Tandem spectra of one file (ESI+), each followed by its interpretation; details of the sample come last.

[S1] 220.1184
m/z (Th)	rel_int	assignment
55.055	137
56.050	86	C3H6N+ loss of C6H12O5
84.081	248	C5H10N+ loss of C4H8O5
86.061	99	C4H8NO+ loss of C5H10O4
100.076	252	C5H10NO+ loss of C4H8O4
101.060	82
102.055	69	C4H8NO2+ loss of C5H10O3
112.076	177	C6H10NO+ loss of C3H8O4
138.092	50	C8H12NO+ loss of CH6O4
142.087	54
156.102	737	C8H14NO2+ loss of CH2O2 + H2O
160.097	104
174.112	496	C8H16NO3+ loss of CH2O2
184.097	281	C9H14NO3+ loss of 2 H2O
192.124	124
202.107	999	C9H16NO4+ loss of H2O
203.128	90
220.118	333	C9H18NO5+ (precursor)
Result: Level 3: related to the [M+H]+ ion of a known compound, CC(O)C(NC(C)C(O)O)C(=O)O, with +C2H2 (+26.0157 Da). (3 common, 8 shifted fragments) So [M+H]+ of C9H17NO5. The link is tentative. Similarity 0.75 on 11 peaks. Retention time: 454 s.

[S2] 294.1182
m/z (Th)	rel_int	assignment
53.040	33
55.055	134	C4H7+
69.034	55	C4H5O+
81.034	46	C5H5O+
83.050	79	C5H7O+
84.045	93	C4H6NO+
96.045	231	C5H6NO+ loss of C6H14O7
97.029	38
98.061	60	C5H8NO+ loss of C6H12O7
101.060	81	C5H9O2+ loss of C6H11NO6
103.055	116	C8H7+ loss of C3H13NO8
109.029	38
111.044	80	C6H7O2+ loss of C5H13NO6
120.081	999	C8H10N+ loss of C3H10O8
126.055	211	C6H8NO2+ loss of C5H12O6
129.055	56	C6H9O3+ loss of C5H11NO5
138.055	902	C7H8NO2+ loss of C4H12O6
144.065	165	C6H10NO3+ loss of C5H10O5
166.086	229	C9H12NO2+ loss of C2H8O6
168.065	404	C8H10NO3+ loss of C3H10O5
186.076	506	C8H12NO4+ loss of C3H8O4
230.117	139
248.128	427
276.104	403
Result: Ion C11H20NO8+, likely [M+H]+ of C11H19NO8; structure open. Class: Organooxygen compounds. Confidence 0.97. Retention time: 446 s.
Possible structures for C11H19NO8 [M+H]+ (probability): N-Acetylmuramic acid, CC(=O)NC(C=O)C(OC(C)C(=O)O)C(O)C(O)CO (0.34) | none of these (0.66)

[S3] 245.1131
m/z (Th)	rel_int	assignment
65.039	11	C5H5+ loss of C5H12N2O5
68.050	54	C4H6N+ loss of C6H11NO5
80.050	9
92.050	17	C6H6N+ loss of C4H11NO5
95.061	22	C5H7N2+ loss of C5H10O5
107.873	10
108.069	99	C6H8N2+•
109.076	11	C6H9N2+ loss of C4H8O5
121.076	50	C7H9N2+ loss of C3H8O5
126.079	29
129.103	10	C6H13N2O+ loss of C4H4O4
133.076	19	C8H9N2+ loss of C2H8O5
135.055	23	C7H7N2O+ loss of C3H10O4
137.071	156	C7H9N2O+ loss of C3H8O4
139.086	9
153.066	9
155.081	236	C7H11N2O2+ loss of C3H6O3
161.071	19	C9H9N2O+ loss of CH8O4
179.081	91	C9H11N2O2+ loss of CH6O3
181.122	9
185.092	43	C8H13N2O3+ loss of C2H4O2
191.081	28	C10H11N2O2+ loss of 3 H2O
191.106	12
197.092	29	C9H13N2O3+ loss of CH4O2
209.092	69	C10H13N2O3+ loss of 2 H2O
227.103	81	C10H15N2O4+ loss of H2O
227.126	15
245.113	999	C10H17N2O5+ (precursor)
Result: Ion C10H17N2O5+, likely [M+H]+ of C10H16N2O5; structure open. Confidence 0.96. Retention time: 429 s.

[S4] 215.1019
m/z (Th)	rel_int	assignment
55.055	35
68.050	108	C4H6N+ loss of C5H9NO4
79.055	103	C6H7+ loss of C3H8N2O4
80.050	176	C5H6N+ loss of C4H9NO4
92.050	32
94.066	52	C6H8N+ loss of C3H7NO4
95.061	39
97.040	102	C4H5N2O+ loss of C5H10O3
100.076	35
106.065	194	C7H8N+ loss of C2H7NO4
108.081	43	C7H10N+ loss of C2H5NO4
118.066	95	C8H8N+ loss of CH7NO4
120.044	156	C7H6NO+ loss of C2H9NO3
123.056	44	C6H7N2O+ loss of C3H8O3
124.039	204	C6H6NO2+ loss of C3H9NO2
134.060	201	C8H8NO+ loss of CH7NO3
136.076	235	C8H10NO+ loss of CH5NO3
137.071	98	C7H9N2O+ loss of C2H6O3
138.056	48	C7H8NO2+ loss of C2H7NO2
151.086	77	C8H11N2O+ loss of CH2O2 + H2O
162.055	430	C9H8NO2+ loss of 2 H2O + NH3
167.081	38
171.114	31
179.082	301	C9H11N2O2+ loss of 2 H2O
180.065	707	C9H10NO3+ loss of H2O + NH3
197.092	999	C9H13N2O3+ loss of H2O
198.076	566	C9H12NO4+ loss of NH3
215.102	805	C9H15N2O4+ (precursor)
Result: Ion formula C9H15N2O4+; adduct and structure open. Confidence 0.99. Retention time: 470 s.

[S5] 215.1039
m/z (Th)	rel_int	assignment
55.055	39
68.050	93	C4H6N+ loss of C5H9NO4
79.055	124	C6H7+ loss of C3H8N2O4
80.050	247	C5H6N+ loss of C4H9NO4
80.885	43
94.066	50	C6H8N+ loss of C3H7NO4
97.040	103	C4H5N2O+ loss of C5H10O3
106.066	318	C7H8N+ loss of C2H7NO4
107.876	46
108.044	44	C6H6NO+ loss of C3H9NO3
108.081	129	C7H10N+ loss of C2H5NO4
118.066	190	C8H8N+ loss of CH7NO4
120.044	235	C7H6NO+ loss of C2H9NO3
123.056	37
124.040	326	C6H6NO2+ loss of C3H9NO2
134.060	346	C8H8NO+ loss of CH7NO3
136.076	332	C8H10NO+ loss of CH5NO3
137.071	118	C7H9N2O+ loss of C2H6O3
138.055	60	C7H8NO2+ loss of C2H7NO2
151.087	52	C8H11N2O+ loss of CH2O2 + H2O
153.008	41
162.055	727	C9H8NO2+ loss of 2 H2O + NH3
167.081	113	C8H11N2O2+ loss of CH4O2
179.081	321	C9H11N2O2+ loss of 2 H2O
180.066	931	C9H10NO3+ loss of H2O + NH3
197.092	999	C9H13N2O3+ loss of H2O
198.076	645	C9H12NO4+ loss of NH3
215.103	743	C9H15N2O4+ (precursor)
Result: Ion formula C9H15N2O4+; adduct and structure open. Confidence 0.99. Retention time: 467 s.

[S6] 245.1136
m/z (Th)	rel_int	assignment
68.050	49	C4H6N+ loss of C6H11NO5
84.081	8	C5H10N+ loss of C5H7NO5
95.061	45	C5H7N2+ loss of C5H10O5
107.060	19	C6H7N2+ loss of C4H10O5
107.871	6
108.068	86	C6H8N2+•
109.076	16	C6H9N2+ loss of C4H8O5
121.076	36	C7H9N2+ loss of C3H8O5
126.079	20
135.055	17	C7H7N2O+ loss of C3H10O4
137.071	108	C7H9N2O+ loss of C3H8O4
139.087	9	C7H11N2O+ loss of C3H6O4
155.081	201	C7H11N2O2+ loss of C3H6O3
181.098	7
185.092	33	C8H13N2O3+ loss of C2H4O2
209.092	37	C10H13N2O3+ loss of 2 H2O
227.103	49	C10H15N2O4+ loss of H2O
245.113	999	C10H17N2O5+ (precursor)
Result: Ion C10H17N2O5+, likely [M+H]+ of C10H16N2O5; structure open. Confidence 0.98. Retention time: 470 s.

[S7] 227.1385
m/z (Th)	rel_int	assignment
79.055	37
81.070	31
86.061	41	C4H8NO+ loss of C7H11NO2
87.045	73	C4H7O2+ loss of C7H12N2O
96.081	45	C6H10N+ loss of C5H9NO3
106.066	59	C7H8N+ loss of C4H11NO3
107.050	38
124.076	39
141.102	86	C7H13N2O+ loss of C4H6O2
209.091	59
209.128	999	C11H17N2O2+ loss of H2O
227.139	843	C11H19N2O3+ (precursor)
Result: Ion C11H19N2O3+, likely [M+H]+ of C11H18N2O3; structure open. Class: Carboxylic acids and derivatives. Confidence 0.82. Retention time: 446 s.

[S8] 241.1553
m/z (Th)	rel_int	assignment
55.055	64	C4H7+ loss of C8H14N2O3
59.050	14	C3H7O+ loss of C9H14N2O2
76.887	7
76.911	7
79.055	25	C6H7+ loss of C6H14N2O3
80.050	25	C5H6N+ loss of C7H15NO3
81.070	21	C6H9+ loss of C6H12N2O3
82.066	16	C5H8N+ loss of C7H13NO3
83.050	18	C5H7O+ loss of C7H14N2O2
84.061	6
96.081	48	C6H10N+ loss of C6H11NO3
100.076	8
101.060	27	C5H9O2+ loss of C7H12N2O
106.066	17	C7H8N+ loss of C5H13NO3
107.865	6
111.044	8	C6H7O2+ loss of C6H14N2O
124.076	44	C7H10NO+ loss of C5H11NO2
129.055	6
141.066	26	C6H9N2O2+ loss of C6H12O
141.102	82	C7H13N2O+ loss of C5H8O2
179.118	43	C10H15N2O+ loss of C2H6O2
196.134	8
205.134	32	C12H17N2O+ loss of 2 H2O
223.109	17
223.145	208	C12H19N2O2+ loss of H2O
224.054	7
241.154	999	C12H21N2O3+ (precursor)
Result: Ion formula C12H21N2O3+; adduct and structure open. Confidence 0.99. Retention time: 457 s.
Possible structures for C12H20N2O3 [M+H]+ (probability): O=C(O)CCCCN1CCCC2C(=O)NCC21 (0.17) | none of these (0.83)

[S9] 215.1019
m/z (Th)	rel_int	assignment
58.934	14
70.066	54	C4H8N+ loss of C5H7NO4
71.088	16
72.081	20	C4H10N+ loss of C5H5NO4
81.046	15
83.061	17	C4H7N2+ loss of C5H8O4
95.061	20	C5H7N2+ loss of C4H8O4
107.061	92	C6H7N2+ loss of C3H8O4
108.068	17
116.071	21	C5H10NO2+ loss of C4H5NO2
122.060	18	C7H8NO+ loss of C2H7NO3
123.055	16
150.055	17	C8H8NO2+ loss of CH7NO2
153.105	21
155.082	46	C7H11N2O2+ loss of C2H4O2
159.077	13
161.072	22	C9H9N2O+ loss of 3 H2O
167.081	23	C8H11N2O2+ loss of CH4O2
169.097	70	C8H13N2O2+ loss of CH2O2
179.082	26	C9H11N2O2+ loss of 2 H2O
197.092	421	C9H13N2O3+ loss of H2O
198.077	20	C9H12NO4+ loss of NH3
215.102	999	C9H15N2O4+ (precursor)
Result: Ion C9H15N2O4+, likely [M+H]+ of C9H14N2O4; structure open. Confidence 0.76. Retention time: 424 s.
Possible structures for C9H14N2O4 [M+H]+ (probability): Cc1cn2c(n1)C(O)C(O)C(O)C2CO (0.06) | OCC1OC(C2=NCC=CN2)C(O)C1O (0.04) | none of these (0.90)

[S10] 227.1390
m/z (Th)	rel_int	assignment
69.034	40	C4H5O+ loss of C7H14N2O2
79.055	44	C6H7+ loss of C5H12N2O3
86.061	53	C4H8NO+ loss of C7H11NO2
87.045	55	C4H7O2+ loss of C7H12N2O
96.081	47	C6H10N+ loss of C5H9NO3
106.065	68	C7H8N+ loss of C4H11NO3
107.050	34
124.076	48	C7H10NO+ loss of C4H9NO2
141.102	73	C7H13N2O+ loss of C4H6O2
209.092	47
209.128	999	C11H17N2O2+ loss of H2O
227.139	816	C11H19N2O3+ (precursor)
Result: Ion C11H19N2O3+, likely [M+H]+ of C11H18N2O3; structure open. Class: Carboxylic acids and derivatives. Confidence 0.82. Retention time: 448 s.

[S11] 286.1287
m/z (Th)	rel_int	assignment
55.055	428	C4H7+
58.066	109	C3H8N+
59.050	65	C3H7O+
70.066	86	C4H8N+
74.107	49
77.941	64
80.050	144	C5H6N+
94.066	127	C6H8N+ loss of C7H12O6
101.060	131	C5H9O2+ loss of C8H11NO4
116.071	192	C5H10NO2+ loss of C8H10O4
132.081	54	C9H10N+ loss of C4H10O6
143.082	50
156.080	154	C11H10N+ loss of C2H10O6
162.091	149	C10H12NO+ loss of C3H8O5
171.076	135
176.107	699	C11H14NO+ loss of C2H6O5
180.102	143	C10H14NO2+ loss of C3H6O4
186.091	278	C12H12NO+ loss of CH8O5
192.101	357	C11H14NO2+ loss of C2H6O4
199.108	156
204.102	999	C12H14NO2+ loss of CH6O4
210.112	170	C11H16NO3+ loss of C2H4O3
222.045	57
222.112	742	C12H16NO3+ loss of CH2O2 + H2O
238.106	319
240.122	406
250.106	313
268.117	262	C13H18NO5+ loss of H2O
Result: Ion C13H20NO6+, likely [M+H]+ of C13H19NO6; structure open. Confidence 0.88. Retention time: 432 s.

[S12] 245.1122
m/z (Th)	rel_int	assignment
61.029	6
68.050	48	C4H6N+ loss of C6H11NO5
69.034	7
69.058	7
80.050	8	C5H6N+ loss of C5H11NO5
95.061	36	C5H7N2+ loss of C5H10O5
107.061	21	C6H7N2+ loss of C4H10O5
108.069	87	C6H8N2+•
109.076	17	C6H9N2+ loss of C4H8O5
113.071	6
121.076	36	C7H9N2+ loss of C3H8O5
126.079	23
135.055	21	C7H7N2O+ loss of C3H10O4
137.071	108	C7H9N2O+ loss of C3H8O4
139.087	8	C7H11N2O+ loss of C3H6O4
153.066	12	C7H9N2O2+ loss of C3H8O3
155.081	177	C7H11N2O2+ loss of C3H6O3
185.092	34	C8H13N2O3+ loss of C2H4O2
191.083	6
197.092	6
209.092	31	C10H13N2O3+ loss of 2 H2O
227.103	50	C10H15N2O4+ loss of H2O
245.113	999	C10H17N2O5+ (precursor)
Result: Ion C10H17N2O5+, likely [M+H]+ of C10H16N2O5; structure open. Confidence 0.98. Retention time: 468 s.

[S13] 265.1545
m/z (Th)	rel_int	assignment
55.055	56	C4H7+
59.050	18	C3H7O+
81.045	12	C4H5N2+ loss of C10H16O3
83.050	7	C5H7O+ loss of C9H14N2O2
101.060	11	C5H9O2+ loss of C9H12N2O
123.056	19	C6H7N2O+ loss of C8H14O2
123.092	71	C7H11N2+ loss of C7H10O3
124.063	11	C6H8N2O+•
147.092	13	C9H11N2+ loss of C5H10O3
165.102	108	C9H13N2O+ loss of C5H8O2
265.155	999	C14H21N2O3+ (precursor)
Result: Ion formula C14H21N2O3+; adduct and structure open. Confidence 0.97. Retention time: 433 s.

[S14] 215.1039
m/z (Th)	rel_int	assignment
55.055	41	C4H7+ loss of C5H8N2O4
58.928	32
68.050	44	C4H6N+ loss of C5H9NO4
79.055	137	C6H7+ loss of C3H8N2O4
80.050	271	C5H6N+ loss of C4H9NO4
94.065	57	C6H8N+ loss of C3H7NO4
97.040	53	C4H5N2O+ loss of C5H10O3
100.076	38
106.065	274	C7H8N+ loss of C2H7NO4
108.045	35
108.081	37
118.065	143	C8H8N+ loss of CH7NO4
120.045	239	C7H6NO+ loss of C2H9NO3
123.055	35
124.039	307	C6H6NO2+ loss of C3H9NO2
134.060	354	C8H8NO+ loss of CH7NO3
136.076	268	C8H10NO+ loss of CH5NO3
137.071	146	C7H9N2O+ loss of C2H6O3
138.055	100	C7H8NO2+ loss of C2H7NO2
150.056	32
151.086	37
162.055	559	C9H8NO2+ loss of 2 H2O + NH3
167.081	61	C8H11N2O2+ loss of CH4O2
179.082	200	C9H11N2O2+ loss of 2 H2O
180.065	977	C9H10NO3+ loss of H2O + NH3
197.092	999	C9H13N2O3+ loss of H2O
198.076	622	C9H12NO4+ loss of NH3
215.103	704	C9H15N2O4+ (precursor)
Result: Ion formula C9H15N2O4+; adduct and structure open. Confidence 0.99. Retention time: 467 s.

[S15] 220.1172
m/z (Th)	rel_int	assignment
55.055	139
56.050	98	C3H6N+ loss of C6H12O5
84.081	329	C5H10N+ loss of C4H8O5
100.076	153	C5H10NO+ loss of C4H8O4
101.060	99
102.056	59	C4H8NO2+ loss of C5H10O3
110.097	53	C7H12N+ loss of C2H6O5
112.076	202	C6H10NO+ loss of C3H8O4
130.087	56	C6H12NO2+ loss of C3H6O3
138.091	63	C8H12NO+ loss of CH6O4
156.102	999	C8H14NO2+ loss of CH2O2 + H2O
157.122	63
174.112	597	C8H16NO3+ loss of CH2O2
184.097	297	C9H14NO3+ loss of 2 H2O
192.123	103
202.107	947	C9H16NO4+ loss of H2O
203.128	69
220.118	282	C9H18NO5+ (precursor)
Result: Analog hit: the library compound | CC(O)C(NC(C)C(O)O)C(=O)O | [M+H]+ | delta +26.0157 | +C2H2. (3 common, 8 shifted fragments) That gives C9H17NO5 ([M+H]+). The formula is firmer than the structure. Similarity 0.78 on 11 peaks. Retention time: 465 s.

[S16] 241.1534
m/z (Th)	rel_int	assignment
55.055	67	C4H7+ loss of C8H14N2O3
59.050	21	C3H7O+ loss of C9H14N2O2
79.055	24	C6H7+ loss of C6H14N2O3
80.050	27	C5H6N+ loss of C7H15NO3
81.070	25	C6H9+ loss of C6H12N2O3
82.066	24	C5H8N+ loss of C7H13NO3
83.050	18	C5H7O+ loss of C7H14N2O2
96.081	61	C6H10N+ loss of C6H11NO3
101.060	23	C5H9O2+ loss of C7H12N2O
106.065	7
124.076	65	C7H10NO+ loss of C5H11NO2
141.066	16	C6H9N2O2+ loss of C6H12O
141.102	94	C7H13N2O+ loss of C5H8O2
179.118	50	C10H15N2O+ loss of C2H6O2
195.150	8
205.134	39	C12H17N2O+ loss of 2 H2O
223.108	14
223.145	217	C12H19N2O2+ loss of H2O
241.154	999	C12H21N2O3+ (precursor)
Result: Ion formula C12H21N2O3+; adduct and structure open. Confidence 0.99. Retention time: 456 s.
Possible structures for C12H20N2O3 [M+H]+ (probability): O=C(O)CCCCN1CCCC2C(=O)NCC21 (0.17) | none of these (0.83)

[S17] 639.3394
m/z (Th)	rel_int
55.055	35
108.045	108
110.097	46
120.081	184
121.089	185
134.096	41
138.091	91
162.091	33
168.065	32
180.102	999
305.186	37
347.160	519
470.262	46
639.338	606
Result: Unknown. Retention time: 437 s.

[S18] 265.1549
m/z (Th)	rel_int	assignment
55.055	69	C4H7+
59.050	20	C3H7O+
81.045	17	C4H5N2+ loss of C10H16O3
82.053	5
83.050	6	C5H7O+ loss of C9H14N2O2
101.060	12	C5H9O2+ loss of C9H12N2O
123.056	18	C6H7N2O+ loss of C8H14O2
123.092	81	C7H11N2+ loss of C7H10O3
124.063	13	C6H8N2O+•
147.092	15	C9H11N2+ loss of C5H10O3
165.102	107	C9H13N2O+ loss of C5H8O2
265.154	999	C14H21N2O3+ (precursor)
Result: Ion formula C14H21N2O3+; adduct and structure open. Confidence 0.97. Retention time: 422 s.

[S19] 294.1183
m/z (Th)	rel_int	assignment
55.055	120	C4H7+
69.034	49	C4H5O+
81.034	32
83.050	62	C5H7O+
84.045	86	C4H6NO+
96.045	205	C5H6NO+ loss of C6H14O7
97.029	36
98.061	56	C5H8NO+ loss of C6H12O7
101.060	64	C5H9O2+ loss of C6H11NO6
103.055	108	C8H7+ loss of C3H13NO8
109.029	39
111.044	78	C6H7O2+ loss of C5H13NO6
120.081	999	C8H10N+ loss of C3H10O8
126.055	179	C6H8NO2+ loss of C5H12O6
129.055	52	C6H9O3+ loss of C5H11NO5
138.055	777	C7H8NO2+ loss of C4H12O6
144.066	159	C6H10NO3+ loss of C5H10O5
166.086	224	C9H12NO2+ loss of C2H8O6
168.066	321	C8H10NO3+ loss of C3H10O5
186.076	433	C8H12NO4+ loss of C3H8O4
230.118	149
248.128	418
276.104	348
Result: Ion C11H20NO8+, likely [M+H]+ of C11H19NO8; structure open. Class: Organooxygen compounds. Confidence 0.97. Retention time: 444 s.
Possible structures for C11H19NO8 [M+H]+ (probability): N-Acetylmuramic acid, CC(=O)NC(C=O)C(OC(C)C(=O)O)C(O)C(O)CO (0.34) | none of these (0.66)

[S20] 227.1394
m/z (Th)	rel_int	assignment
69.034	32
79.055	42	C6H7+ loss of C5H12N2O3
86.061	44	C4H8NO+ loss of C7H11NO2
87.045	69	C4H7O2+ loss of C7H12N2O
96.081	65	C6H10N+ loss of C5H9NO3
106.065	71	C7H8N+ loss of C4H11NO3
107.050	43	C7H7O+ loss of C4H12N2O2
124.076	48	C7H10NO+ loss of C4H9NO2
141.102	64	C7H13N2O+ loss of C4H6O2
209.092	39
209.128	999	C11H17N2O2+ loss of H2O
227.139	805	C11H19N2O3+ (precursor)
Result: Ion C11H19N2O3+, likely [M+H]+ of C11H18N2O3; structure open. Class: Carboxylic acids and derivatives. Confidence 0.82. Retention time: 460 s.

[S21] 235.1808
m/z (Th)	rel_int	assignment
58.066	65	C3H8N+ loss of C11H15NO
86.097	999	C5H12N+ loss of C9H11NO
235.180	453	C14H23N2O+ (precursor)
Result: Ion C14H23N2O+, likely [M+H]+ of C14H22N2O; structure open. Confidence 0.99. Retention time: 468 s.

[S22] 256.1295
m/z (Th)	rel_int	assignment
69.035	31	C4H5O+ loss of C7H13N3O3
79.055	52	C6H7+ loss of C5H11N3O4
80.050	37	C5H6N+ loss of C6H12N2O4
81.035	33	C5H5O+ loss of C6H13N3O3
81.071	182	C6H9+ loss of C5H9N3O4
85.029	123	C4H5O2+ loss of C7H13N3O2
96.081	117	C6H10N+ loss of C5H8N2O4
97.029	269	C5H5O2+ loss of C6H13N3O2
124.076	153	C7H10NO+ loss of C4H8N2O3
127.040	40	C6H7O3+ loss of C5H11N3O
141.102	506	C7H13N2O+ loss of C4H5NO3
143.070	411	C7H11O3+ loss of C4H7N3O
145.050	18
151.087	317	C8H11N2O+ loss of C3H7NO3
153.103	35	C8H13N2O+ loss of C3H5NO3
167.119	18
185.082	43	C9H13O4+ loss of C2H5N3
193.097	464	C10H13N2O2+ loss of CH5NO2
197.092	328	C9H13N2O3+ loss of C2H5NO
203.091	129
210.124	283	C10H16N3O2+ loss of CH2O2
211.107	58	C10H15N2O3+ loss of CH3NO
221.102	64
238.071	53
238.114	16
239.102	196	C11H15N2O4+ loss of NH3
256.130	999	C11H18N3O4+ (precursor)
Result: Ion C11H18N3O4+, likely [M+H]+ of C11H17N3O4; structure open. Class: Carboxylic acids and derivatives. Confidence 0.97. Retention time: 434 s.
Possible structures for C11H17N3O4 [M+H]+ (probability): NC(=O)CC(NC(=O)C1CC2CCC1N2)C(=O)O (0.08) | NC(CC(=O)O)C(=O)N1CCCC2C(=O)NCC21 (0.07) | none of these (0.85)

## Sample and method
Sample origin: Homo sapiens
MS platform: Thermo Q Exactive HF hybrid Orbitrap
Material: feces
Clinical group: peanut allergic
Sample: chromatography: HILIC; SeQuant ZIC-pHILIC (150 x 2.1 mm,5um); allergic infant: Allergic 8 yrs
Study: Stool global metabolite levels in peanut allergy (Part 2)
